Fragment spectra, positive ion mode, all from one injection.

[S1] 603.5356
603.534 100 C39H71O4+ (precursor)
95.085 12 C7H11+
81.070 11 C6H9+
83.085 7 C6H11+
67.055 6 C5H7+
71.086 5 C5H11+
69.070 4 C5H9+
57.070 4 C4H9+
109.101 4 C8H13+
123.117 4 C9H15+
97.100 3
263.235 3
267.267 3 C18H35O+
93.070 3 C7H9+
55.054 3 C4H7+
165.164 2 C12H21+
135.118 2
149.130 2
163.149 2
265.253 2 C18H33O+
341.298 2
245.222 2
99.081 2 C6H11O+
137.133 2
85.101 2 C6H13+
147.116 1 C11H15+
203.181 1
47.070 1
Interpretation: Ion C39H71O4+, likely [M+H-H2O]+ of C39H72O5; structure open. Class: Glycerolipids.

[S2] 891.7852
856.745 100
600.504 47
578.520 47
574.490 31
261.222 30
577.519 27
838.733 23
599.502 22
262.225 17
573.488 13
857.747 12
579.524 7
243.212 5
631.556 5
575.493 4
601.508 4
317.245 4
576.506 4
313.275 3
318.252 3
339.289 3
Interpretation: No confident match or formula.

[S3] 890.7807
855.743 100 C55H99O6+ loss of H2O + NH3
577.518 86 C37H69O4+
630.551 85
599.503 62
573.486 55 C37H65O4+
261.221 41 C18H29O+
46.065 39
856.744 21
629.548 18 C41H73O4+
837.730 16 C55H97O5+ loss of 2 H2O + NH3
890.777 15 C55H104NO7+ (precursor)
631.557 14
575.498 11
243.211 11 C18H27+
578.519 10
603.534 9 C39H71O4+
317.245 9
591.521 8
600.505 7
123.115 7
553.504 6
551.495 6
287.231 5
838.732 5
552.506 5
85.065 4 C5H9O+
571.469 4
267.212 4
Interpretation: The ion is C55H104NO7+. Class: Glycerolipids.

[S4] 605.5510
605.550 100 C39H73O4+ (precursor)
71.086 10 C5H11+
97.101 10 C7H13+
57.070 8 C4H9+
95.085 8 C7H11+
81.070 6 C6H9+
265.251 6 C18H33O+
85.100 6 C6H13+
83.086 5 C6H11+
137.132 5 C10H17+
109.100 4 C8H13+
267.266 4
123.117 4 C9H15+
55.054 3 C4H7+
135.116 3 C10H15+
121.100 3
67.054 2 C5H7+
59.049 2 C3H7O+
149.133 2 C11H17+
58.073 2
247.242 2 C18H31+
93.071 1 C7H9+
73.027 1 C3H5O2+
111.080 1 C7H11O+
122.104 1
43.054 1 C3H7+
79.055 1 C6H7+
111.113 1
Interpretation: Ion C39H73O4+, likely [M+H-H2O]+ of C39H74O5; structure open. Class: Glycerolipids.

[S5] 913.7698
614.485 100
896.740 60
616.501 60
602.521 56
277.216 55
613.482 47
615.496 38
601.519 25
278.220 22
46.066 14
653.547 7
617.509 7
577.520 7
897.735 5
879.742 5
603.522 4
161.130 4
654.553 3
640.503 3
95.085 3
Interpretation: Unknown.

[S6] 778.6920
778.688 100 C48H92NO6+ (precursor)
522.521 36
576.506 18
540.535 16 C34H70NO3+
184.073 15 C9H12O4+•
93.071 11 C7H9+
577.511 11
547.469 11
479.370 9
99.044 8 C5H7O2+
480.408 7
266.277 7
99.117 6 C7H15+
568.570 6
481.417 6
619.963 6
703.436 6
274.082 6
604.545 5
606.563 5
522.275 4
365.268 4 C22H37O4+
760.733 4
148.953 4
479.400 3
472.185 3
314.278 3
46.066 3 C2H8N+
Interpretation: Formula only (level 4): ion C48H92NO6+; adduct uncertain.

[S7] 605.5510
605.550 100 C39H73O4+ (precursor)
81.070 12 C6H9+
71.086 11 C5H11+
95.085 9 C7H11+
97.101 8 C7H13+
69.070 7 C5H9+
83.085 6 C6H11+
267.268 6 C18H35O+
109.101 5 C8H13+
85.101 5 C6H13+
265.252 5 C18H33O+
57.071 5
59.049 4 C3H7O+
67.054 3 C5H7+
149.132 3 C11H17+
266.256 2
123.115 2
93.072 2
137.134 2
247.241 2 C18H31+
249.258 1
163.145 1
139.111 1 C9H15O+
46.065 1
192.989 1
266.281 1
99.117 1 C7H15+
57.034 1 C3H5O+
Interpretation: Ion C39H73O4+, likely [M+H-H2O]+ of C39H74O5; structure open. Class: Glycerolipids.

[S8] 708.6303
46.066 100
369.351 44 C27H45+
295.227 16 C18H31O3+
277.216 8 C18H29O2+
370.354 7
708.627 4 C47H82NO3+ (precursor)
Interpretation: The ion is best explained as C47H82NO3+.

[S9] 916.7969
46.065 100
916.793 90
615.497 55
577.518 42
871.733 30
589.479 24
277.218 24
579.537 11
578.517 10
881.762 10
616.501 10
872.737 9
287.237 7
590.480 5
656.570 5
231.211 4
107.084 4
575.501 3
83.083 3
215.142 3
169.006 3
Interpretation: No annotation.

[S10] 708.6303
46.066 100
369.351 58 C27H45+
295.227 15 C18H31O3+
277.215 8 C18H29O2+
370.353 6
708.624 6 C47H82NO3+ (precursor)
Interpretation: Formula only (level 4): ion C47H82NO3+; adduct uncertain.

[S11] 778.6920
481.424 100 C30H57O4+
561.485 54 C36H65O4+
519.440 44 C33H59O4+
533.452 22
778.691 22 C48H92NO6+ (precursor)
479.409 21 C30H55O4+
505.425 16 C32H57O4+
482.424 11
575.497 10
562.483 8 C35H64NO4+
520.438 7
547.468 7
263.236 7 C18H31O+
95.085 7 C7H11+
493.427 6
589.517 5 C38H69O4+
245.225 5
491.411 5
577.520 4
506.426 4
480.412 4
591.521 3
339.293 3
Interpretation: Level 3: TG 45:2 | C48H88O6 | [M+NH4]+. Sum composition; the individual chains are not resolved.

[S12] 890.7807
617.513 100 C39H69O5+
577.517 93 C37H69O4+
591.497 88 C37H67O5+
618.519 21
873.750 21 C55H101O7+ loss of NH3
578.521 17
603.531 9
592.501 9
545.461 8
874.750 7 C54H100NO7+ loss of CH4
46.066 6
630.550 6
604.541 5
569.455 5
595.472 4
95.086 4
279.233 4
339.289 4
571.472 3
575.496 3
311.231 3
Interpretation: The ion is C55H104NO7+. Class: Glycerolipids.

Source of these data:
Species: Homo sapiens
Mass spectrometer: 6545 Q-TOF LC/MS
Dose: 25 uL injection
Study: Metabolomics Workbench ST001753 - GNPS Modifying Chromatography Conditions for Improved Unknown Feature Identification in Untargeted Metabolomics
